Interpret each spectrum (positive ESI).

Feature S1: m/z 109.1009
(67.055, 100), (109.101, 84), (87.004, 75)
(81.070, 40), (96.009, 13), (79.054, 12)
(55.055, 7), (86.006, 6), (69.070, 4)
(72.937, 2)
Ion formula C8H13+; adduct and structure open. Retention 344 s.
Fragment ions: m/z 55.055 C4H7+ | m/z 67.055 C5H7+ | m/z 69.070 C5H9+ | m/z 79.054 C6H7+ | m/z 81.070 C6H9+ | m/z 109.101 C8H13+ (precursor)

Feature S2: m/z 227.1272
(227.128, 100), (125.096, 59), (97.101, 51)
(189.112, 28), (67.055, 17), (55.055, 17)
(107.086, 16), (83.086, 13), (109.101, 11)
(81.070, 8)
Ion formula C12H19O4+; adduct and structure open. Retention 353 s.
Fragment ions: m/z 55.055 C4H7+ | m/z 67.055 C5H7+ | m/z 81.070 C6H9+ | m/z 83.086 C6H11+ | m/z 97.101 C7H13+ | m/z 107.086 C8H11+ | m/z 109.101 C8H13+ | m/z 125.096 C8H13O+ | m/z 189.112 C9H17O4+ | m/z 227.128 C12H19O4+ (precursor)

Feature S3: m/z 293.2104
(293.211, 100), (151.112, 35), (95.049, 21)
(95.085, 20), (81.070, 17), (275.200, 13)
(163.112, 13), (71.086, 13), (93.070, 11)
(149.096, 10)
Ion formula C18H29O3+; adduct and structure open. Retention 367 s.
Fragment ions: m/z 71.086 C5H11+ | m/z 81.070 C6H9+ | m/z 93.070 C7H9+ | m/z 95.049 C6H7O+ | m/z 95.085 C7H11+ | m/z 149.096 C10H13O+ | m/z 151.112 C10H15O+ | m/z 163.112 C11H15O+ | m/z 275.200 C18H27O2+ | m/z 293.211 C18H29O3+ (precursor)

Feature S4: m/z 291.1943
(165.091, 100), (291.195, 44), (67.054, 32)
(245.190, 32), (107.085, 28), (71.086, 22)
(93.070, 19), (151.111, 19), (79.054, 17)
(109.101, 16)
Ion formula C18H27O3+; adduct and structure open. Retention 374 s.
Fragment ions: m/z 67.054 C5H7+ | m/z 71.086 C5H11+ | m/z 79.054 C6H7+ | m/z 93.070 C7H9+ | m/z 107.085 C8H11+ | m/z 109.101 C8H13+ | m/z 151.111 C10H15O+ | m/z 165.091 C10H13O2+ | m/z 245.190 C17H25O+ | m/z 291.195 C18H27O3+ (precursor)

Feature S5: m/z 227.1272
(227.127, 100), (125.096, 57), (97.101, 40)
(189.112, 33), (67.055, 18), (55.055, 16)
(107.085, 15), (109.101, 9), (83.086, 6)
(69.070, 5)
Ion formula C12H19O4+; adduct and structure open. Retention 389 s.
Fragment ions: m/z 55.055 C4H7+ | m/z 67.055 C5H7+ | m/z 69.070 C5H9+ | m/z 83.086 C6H11+ | m/z 97.101 C7H13+ | m/z 107.085 C8H11+ | m/z 109.101 C8H13+ | m/z 125.096 C8H13O+ | m/z 189.112 C9H17O4+ | m/z 227.127 C12H19O4+ (precursor)

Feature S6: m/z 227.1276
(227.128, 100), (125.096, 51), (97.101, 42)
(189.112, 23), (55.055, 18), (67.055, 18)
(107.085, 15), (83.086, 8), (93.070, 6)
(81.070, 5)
Ion formula C12H19O4+; adduct and structure open. Possibly formed in the source. Retention 427 s.
Fragment ions: m/z 55.055 C4H7+ | m/z 67.055 C5H7+ | m/z 81.070 C6H9+ | m/z 83.086 C6H11+ | m/z 93.070 C7H9+ | m/z 97.101 C7H13+ | m/z 107.085 C8H11+ | m/z 125.096 C8H13O+ | m/z 189.112 C9H17O4+ | m/z 227.128 C12H19O4+ (precursor)

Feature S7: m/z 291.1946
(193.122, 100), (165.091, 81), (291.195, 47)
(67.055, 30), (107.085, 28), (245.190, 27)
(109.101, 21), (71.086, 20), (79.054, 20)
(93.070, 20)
Ion formula C18H27O3+; adduct and structure open. Retention 431 s.
Fragment ions: m/z 67.055 C5H7+ | m/z 71.086 C5H11+ | m/z 79.054 C6H7+ | m/z 93.070 C7H9+ | m/z 107.085 C8H11+ | m/z 109.101 C8H13+ | m/z 165.091 C10H13O2+ | m/z 193.122 C12H17O2+ | m/z 245.190 C17H25O+ | m/z 291.195 C18H27O3+ (precursor)

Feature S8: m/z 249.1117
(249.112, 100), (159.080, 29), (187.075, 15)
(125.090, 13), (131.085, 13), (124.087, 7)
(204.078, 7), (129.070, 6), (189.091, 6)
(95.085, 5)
Ion formula C14H17O4+; adduct and structure open. Retention 431 s.
Fragment ions: m/z 95.085 C7H11+ | m/z 129.070 C10H9+ | m/z 131.085 C10H11+ | m/z 159.080 C11H11O+ | m/z 187.075 C12H11O2+ | m/z 189.091 C12H13O2+ | m/z 204.078 C12H12O3+• | m/z 249.112 C14H17O4+ (precursor)

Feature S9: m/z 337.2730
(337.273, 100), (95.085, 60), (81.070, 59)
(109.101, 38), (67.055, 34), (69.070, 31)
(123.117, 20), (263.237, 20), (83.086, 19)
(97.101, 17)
Ion formula C21H37O3+; adduct and structure open. Retention 445 s.
Fragment ions: m/z 67.055 C5H7+ | m/z 69.070 C5H9+ | m/z 81.070 C6H9+ | m/z 83.086 C6H11+ | m/z 95.085 C7H11+ | m/z 97.101 C7H13+ | m/z 109.101 C8H13+ | m/z 123.117 C9H15+ | m/z 263.237 C18H31O+ | m/z 337.273 C21H37O3+ (precursor)

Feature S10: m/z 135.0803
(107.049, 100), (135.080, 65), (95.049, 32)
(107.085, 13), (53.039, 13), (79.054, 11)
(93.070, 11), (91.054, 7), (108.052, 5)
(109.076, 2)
Ion formula C9H11O+; adduct and structure open. Likely class: Phenol ethers. Retention 447 s.
Fragment ions: m/z 53.039 C4H5+ | m/z 79.054 C6H7+ | m/z 91.054 C7H7+ | m/z 93.070 C7H9+ | m/z 95.049 C6H7O+ | m/z 107.049 C7H7O+ | m/z 107.085 C8H11+ | m/z 135.080 C9H11O+ (precursor)

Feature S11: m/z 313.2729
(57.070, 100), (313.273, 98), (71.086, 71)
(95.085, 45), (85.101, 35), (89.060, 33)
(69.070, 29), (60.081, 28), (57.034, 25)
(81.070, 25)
Ion formula C19H37O3+; adduct and structure open. Likely class: Glycerolipids. Retention 491 s.
Fragment ions: m/z 57.034 C3H5O+ | m/z 57.070 C4H9+ | m/z 69.070 C5H9+ | m/z 71.086 C5H11+ | m/z 81.070 C6H9+ | m/z 85.101 C6H13+ | m/z 95.085 C7H11+ | m/z 313.273 C19H37O3+ (precursor)

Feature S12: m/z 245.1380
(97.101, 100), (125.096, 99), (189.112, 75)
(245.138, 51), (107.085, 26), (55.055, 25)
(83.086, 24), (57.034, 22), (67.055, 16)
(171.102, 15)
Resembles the [M+H]+ spectrum of Diethyl 2-methyl-3-oxosuccinate (CCOC(=O)C(=O)C(C)C(=O)OCC, m/z 203.0914); the precursor differs by +C3H6. So [M+H]+ of C12H20O5. The link is tentative. Retention 504 s.
Fragment ions: m/z 55.055 C4H7+ | m/z 57.034 C3H5O+ | m/z 67.055 C5H7+ | m/z 83.086 C6H11+ | m/z 97.101 C7H13+ | m/z 107.085 C8H11+ | m/z 125.096 C8H13O+ | m/z 171.102 C9H15O3+ | m/z 189.112 C9H17O4+ | m/z 245.138 C12H21O5+ (precursor)

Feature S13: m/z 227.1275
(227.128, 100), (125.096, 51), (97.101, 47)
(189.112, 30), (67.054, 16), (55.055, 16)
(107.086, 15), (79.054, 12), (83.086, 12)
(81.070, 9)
Ion formula C12H19O4+; adduct and structure open. Retention 504 s.
Fragment ions: m/z 55.055 C4H7+ | m/z 67.054 C5H7+ | m/z 79.054 C6H7+ | m/z 81.070 C6H9+ | m/z 83.086 C6H11+ | m/z 97.101 C7H13+ | m/z 107.086 C8H11+ | m/z 125.096 C8H13O+ | m/z 189.112 C9H17O4+ | m/z 227.128 C12H19O4+ (precursor)

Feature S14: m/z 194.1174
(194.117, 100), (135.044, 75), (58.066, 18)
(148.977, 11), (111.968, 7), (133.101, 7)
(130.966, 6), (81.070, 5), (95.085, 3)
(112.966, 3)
Ion formula C11H16NO2+; adduct and structure open. Retention 505 s.
Fragment ions: m/z 58.066 C3H8N+ | m/z 81.070 C6H9+ | m/z 95.085 C7H11+ | m/z 133.101 C10H13+ | m/z 135.044 C8H7O2+ | m/z 194.117 C11H16NO2+ (precursor)
Possible structures for C11H16NO2 [M]+ (probability): (4-carboxyphenyl)methyl-trimethylazanium, C[N+](C)(C)Cc1ccc(C(=O)O)cc1 30% | none of these 70%

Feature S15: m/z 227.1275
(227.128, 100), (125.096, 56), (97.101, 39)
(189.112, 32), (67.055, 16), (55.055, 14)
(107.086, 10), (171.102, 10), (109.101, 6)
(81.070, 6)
Ion formula C12H19O4+; adduct and structure open. Retention 535 s.
Fragment ions: m/z 55.055 C4H7+ | m/z 67.055 C5H7+ | m/z 81.070 C6H9+ | m/z 97.101 C7H13+ | m/z 107.086 C8H11+ | m/z 109.101 C8H13+ | m/z 125.096 C8H13O+ | m/z 171.102 C9H15O3+ | m/z 189.112 C9H17O4+ | m/z 227.128 C12H19O4+ (precursor)

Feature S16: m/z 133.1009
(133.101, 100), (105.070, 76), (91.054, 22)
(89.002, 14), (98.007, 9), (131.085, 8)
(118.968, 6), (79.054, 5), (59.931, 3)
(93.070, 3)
Ion formula C10H13+; adduct and structure open. Retention 542 s.
Fragment ions: m/z 79.054 C6H7+ | m/z 91.054 C7H7+ | m/z 105.070 C8H9+ | m/z 133.101 C10H13+ (precursor)

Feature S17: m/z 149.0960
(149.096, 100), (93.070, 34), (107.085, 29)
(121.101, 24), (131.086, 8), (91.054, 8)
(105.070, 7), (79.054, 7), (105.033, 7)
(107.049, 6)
Ion formula C10H13O+; adduct and structure open. Retention 558 s.
Fragment ions: m/z 79.054 C6H7+ | m/z 91.054 C7H7+ | m/z 93.070 C7H9+ | m/z 105.033 C7H5O+ | m/z 105.070 C8H9+ | m/z 107.049 C7H7O+ | m/z 107.085 C8H11+ | m/z 121.101 C9H13+ | m/z 131.086 C10H11+ | m/z 149.096 C10H13O+ (precursor)

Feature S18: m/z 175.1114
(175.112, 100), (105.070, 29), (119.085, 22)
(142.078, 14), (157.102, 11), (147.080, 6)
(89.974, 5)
Ion formula C12H15O+; adduct and structure open. Retention 572 s.
Fragment ions: m/z 105.070 C8H9+ | m/z 119.085 C9H11+ | m/z 142.078 C11H10+• | m/z 147.080 C10H11O+ | m/z 157.102 C12H13+ | m/z 175.112 C12H15O+ (precursor)

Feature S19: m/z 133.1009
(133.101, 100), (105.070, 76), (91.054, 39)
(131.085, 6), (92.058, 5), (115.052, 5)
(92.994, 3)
Ion formula C10H13+; adduct and structure open. Retention 573 s.
Fragment ions: m/z 91.054 C7H7+ | m/z 105.070 C8H9+ | m/z 133.101 C10H13+ (precursor)

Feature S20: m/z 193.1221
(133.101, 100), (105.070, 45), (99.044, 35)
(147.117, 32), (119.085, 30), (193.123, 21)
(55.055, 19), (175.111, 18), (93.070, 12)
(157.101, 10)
Ion formula C12H17O2+; adduct and structure open. Retention 581 s.
Fragment ions: m/z 55.055 C4H7+ | m/z 93.070 C7H9+ | m/z 99.044 C5H7O2+ | m/z 105.070 C8H9+ | m/z 119.085 C9H11+ | m/z 133.101 C10H13+ | m/z 147.117 C11H15+ | m/z 157.101 C12H13+ | m/z 175.111 C12H15O+ | m/z 193.123 C12H17O2+ (precursor)

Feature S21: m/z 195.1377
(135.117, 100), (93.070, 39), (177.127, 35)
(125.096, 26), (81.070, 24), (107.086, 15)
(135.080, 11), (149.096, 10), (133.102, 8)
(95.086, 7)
Ion C12H19O2+, likely [M+H]+ of C12H18O2; structure open. Likely class: Lactones. Retention 583 s.
Fragment ions: m/z 81.070 C6H9+ | m/z 93.070 C7H9+ | m/z 95.086 C7H11+ | m/z 107.086 C8H11+ | m/z 125.096 C8H13O+ | m/z 133.102 C10H13+ | m/z 135.080 C9H11O+ | m/z 135.117 C10H15+ | m/z 149.096 C10H13O+ | m/z 177.127 C12H17O+

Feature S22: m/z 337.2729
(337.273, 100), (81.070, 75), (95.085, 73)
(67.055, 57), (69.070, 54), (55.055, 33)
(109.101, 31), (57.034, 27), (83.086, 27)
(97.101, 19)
Ion formula C21H37O3+; adduct and structure open. Possibly formed in the source. Retention 709 s.
Fragment ions: m/z 55.055 C4H7+ | m/z 57.034 C3H5O+ | m/z 67.055 C5H7+ | m/z 69.070 C5H9+ | m/z 81.070 C6H9+ | m/z 83.086 C6H11+ | m/z 95.085 C7H11+ | m/z 97.101 C7H13+ | m/z 109.101 C8H13+ | m/z 337.273 C21H37O3+ (precursor)

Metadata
Organism: Homo sapiens
Mass spectrometer: Q Exactive
Preparation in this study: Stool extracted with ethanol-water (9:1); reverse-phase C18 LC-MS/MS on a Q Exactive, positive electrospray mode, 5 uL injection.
Time: visit 1
Material: stool
Method: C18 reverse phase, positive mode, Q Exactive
Extract: ethanol-water (9:1)
Treatment: sleep restriction/sleep loss
Title: ONR Primary - Stool
